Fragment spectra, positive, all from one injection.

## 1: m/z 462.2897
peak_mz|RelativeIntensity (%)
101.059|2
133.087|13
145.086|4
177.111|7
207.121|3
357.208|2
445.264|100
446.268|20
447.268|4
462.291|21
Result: Likely formula C19H40O11 ([M+NH4]+, ion C19H44NO11+). Class: Glycerolipids. Elutes at 2.5 min.
Assigned peaks: 462.291 = C19H44NO11+ (precursor); 445.264 = C19H41O11+ loss of NH3; 177.111 = C8H17O4+; 133.087 = C6H13O3+
Structure candidates for C19H40O11 [M+NH4]+, most likely first: OCCOCCOCCOCCOCCOCC(O)COCCOCCOCCO (in silico) 0.06; OCCOCCOCCOCCOCC(O)COCCOCCOCCOCCO (in silico) 0.04; not listed 0.90

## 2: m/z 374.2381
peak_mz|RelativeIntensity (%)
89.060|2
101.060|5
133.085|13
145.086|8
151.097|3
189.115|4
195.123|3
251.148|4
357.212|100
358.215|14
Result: Likely formula C15H32O9 ([M+NH4]+, ion C15H36NO9+). Class: Glycerolipids. Elutes at 2.2 min.
Assigned peaks: 357.212 = C15H33O9+ loss of NH3; 145.086 = C7H13O3+; 133.085 = C6H13O3+; 101.060 = C5H9O2+
Structure candidates for C15H32O9 [M+NH4]+, most likely first: OCCOCCOCCOCCOCC(O)COCCOCCO (in silico) 0.06; 1,3-bis[2-[2-(2-hydroxyethoxy)ethoxy]ethoxy]propan-2-ol, OCCOCCOCCOCC(O)COCCOCCOCCO 0.05; OCCOCCOCCOCCOCCOCC(O)COCCO (in silico) 0.03; not listed 0.86

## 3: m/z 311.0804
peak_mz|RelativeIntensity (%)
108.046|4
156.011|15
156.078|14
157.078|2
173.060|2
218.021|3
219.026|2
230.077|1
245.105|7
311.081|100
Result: C12H14N4O4S, [M+H]+: Sulfadimethoxine or an isomer (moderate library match). COc1cc(NS(=O)(=O)c2ccc(N)cc2)nc(OC)n1. (Benzene and substituted derivatives). Elutes at 3.4 min.
Assigned peaks: 311.081 = C12H15N4O4S+ (precursor); 245.105 = C12H13N4O2+ loss of H2O2S; 156.078 = C6H10N3O2+ loss of C6H5NO2S; 156.011 = C6H6NO2S+ loss of C6H9N3O2; 108.046 = C6H6NO+

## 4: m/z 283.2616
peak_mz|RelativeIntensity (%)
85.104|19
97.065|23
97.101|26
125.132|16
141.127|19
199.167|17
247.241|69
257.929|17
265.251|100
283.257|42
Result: The ion is C18H35O2+. Class: Lactones. Elutes at 7.7 min.
Assigned peaks: 265.251 = C18H33O+ loss of H2O; 247.241 = C18H31+ loss of 2 H2O; 199.167 = C12H23O2+ loss of C6H12; 141.127 = C9H17O+ loss of C9H18O; 125.132 = C9H17+ loss of C9H18O2; 97.101 = C7H13+ loss of C11H22O2; 97.065 = C6H9O+ loss of C12H26O
Structure candidates for C18H34O2 [M+H]+, most likely first: 5-tetradecyloxolan-2-one, CCCCCCCCCCCCCCC1CCC(=O)O1 0.17; 6-tridecyloxan-2-one, CCCCCCCCCCCCCC1CCCC(=O)O1 0.03; not listed 0.80

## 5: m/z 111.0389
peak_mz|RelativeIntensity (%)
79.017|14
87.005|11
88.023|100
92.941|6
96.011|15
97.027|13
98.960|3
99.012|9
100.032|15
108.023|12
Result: Unknown. Elutes at 4.1 min.

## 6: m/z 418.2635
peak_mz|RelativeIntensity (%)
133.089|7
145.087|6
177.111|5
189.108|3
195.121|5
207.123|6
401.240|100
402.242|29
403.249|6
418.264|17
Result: The ion is C17H40NO10+. This ion alone may not settle the call. Elutes at 2.3 min.
Assigned peaks: 418.264 = C17H40NO10+ (precursor); 401.240 = C17H37O10+ loss of NH3; 207.123 = C9H19O5+; 195.121 = C8H19O5+; 177.111 = C8H17O4+; 145.087 = C7H13O3+

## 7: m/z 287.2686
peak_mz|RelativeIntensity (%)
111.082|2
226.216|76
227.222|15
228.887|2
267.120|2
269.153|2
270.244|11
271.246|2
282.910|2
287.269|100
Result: Likely formula C16H34N2O2 ([M+H]+, ion C16H35N2O2+). Elutes at 4.5 min.
Assigned peaks: 287.269 = C16H35N2O2+ (precursor); 270.244 = C16H32NO2+ loss of NH3; 226.216 = C14H28NO+ loss of C2H7NO
Structure candidates for C16H34N2O2 [M+H]+, most likely first: N-[2-(2-hydroxyethylamino)ethyl]dodecanamide, CCCCCCCCCCCC(=O)NCCNCCO 0.47; N-(2-aminoethyl)-N-(2-hydroxyethyl)dodecanamide, CCCCCCCCCCCC(=O)N(CCN)CCO 0.05; not listed 0.48

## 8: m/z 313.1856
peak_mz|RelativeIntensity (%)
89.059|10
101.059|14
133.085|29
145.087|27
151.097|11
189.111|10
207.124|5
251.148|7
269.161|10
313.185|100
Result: Likely formula C13H28O8 ([M+H]+, ion C13H29O8+). Elutes at 2.0 min.
Assigned peaks: 313.185 = C13H29O8+ (precursor); 269.161 = C11H25O7+ loss of C2H4O; 251.148 = C11H23O6+ loss of C2H6O2; 207.124 = C9H19O5+ loss of C4H10O3; 151.097 = C6H15O4+ loss of C7H14O4; 145.087 = C7H13O3+ loss of C6H16O5; 133.085 = C6H13O3+ loss of C7H16O5; 101.059 = C5H9O2+; 89.059 = C4H9O2+
Structure candidates for C13H28O8 [M+H]+, most likely first: OCCOCCOCCOCC(O)COCCOCCO (in silico) 0.10; pentaerythritol ethoxylate (3/4 EO/OH), OCCOCC(COCCO)(COCCO)COCCO 0.06; OCCOCCOCCOCCOCC(O)COCCO (in silico) 0.03; not listed 0.81

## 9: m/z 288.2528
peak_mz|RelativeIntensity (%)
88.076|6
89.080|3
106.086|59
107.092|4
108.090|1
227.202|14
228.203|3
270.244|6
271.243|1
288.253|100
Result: [M+H]+ of C16H33NO3: Lauryl diethanolamide, CCCCCCCCCCCC(=O)N(CCO)CCO, or an isomer much like it. Class: Fatty Acyls. Elutes at 5.2 min.
Assigned peaks: 288.253 = C16H34NO3+ (precursor); 270.244 = C16H32NO2+ loss of H2O; 227.202 = C14H27O2+ loss of C2H7NO; 106.086 = C4H12NO2+ loss of C12H22O; 88.076 = C4H10NO+
Structure candidates for C16H33NO3 [M+H]+, most likely first: Lauryl diethanolamide, CCCCCCCCCCCC(=O)N(CCO)CCO 0.15; not listed 0.85

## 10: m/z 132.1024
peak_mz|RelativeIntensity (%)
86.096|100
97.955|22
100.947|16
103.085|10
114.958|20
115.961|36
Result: Likely formula C6H13NO2 ([M+H]+, ion C6H14NO2+). Class: Carboxylic acids and derivatives. Elutes at 8.7 min.
Assigned peaks: 86.096 = C5H12N+ loss of CH2O2
Structure candidates for C6H13NO2 [M+H]+, most likely first: Isoleucine, CCC(C)C(N)C(=O)O 0.21; Leucine, CC(C)CC(N)C(=O)O 0.05; not listed 0.74

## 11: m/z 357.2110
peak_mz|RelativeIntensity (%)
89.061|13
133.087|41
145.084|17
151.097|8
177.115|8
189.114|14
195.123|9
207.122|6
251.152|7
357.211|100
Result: Likely formula C15H32O9 ([M+H]+, ion C15H33O9+). Elutes at 2.2 min.
Assigned peaks: 357.211 = C15H33O9+ (precursor); 251.152 = C11H23O6+ loss of C4H10O3; 207.122 = C9H19O5+ loss of C6H14O4; 195.123 = C8H19O5+ loss of C7H14O4; 189.114 = C9H17O4+ loss of C6H16O5; 151.097 = C6H15O4+; 133.087 = C6H13O3+; 89.061 = C4H9O2+
Structure candidates for C15H32O9 [M+H]+, most likely first: 1,3-bis[2-[2-(2-hydroxyethoxy)ethoxy]ethoxy]propan-2-ol, OCCOCCOCCOCC(O)COCCOCCOCCO 0.08; OCCOCCOCC(COCCOCCO)OCCOCCO 0.08; OCCOCCOCCOCCOCCOCCOCC(O)CO 0.04; not listed 0.80

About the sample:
Source: Homo sapiens
Instrument: maXis
This injection: clinical group: healthy; method: C18 reverse phase, ESI positive, maXis; material: facial skin swab; extract: ethanol-water 1:1
Study: Shiseido skin samples
Keywords: skin, beauty products
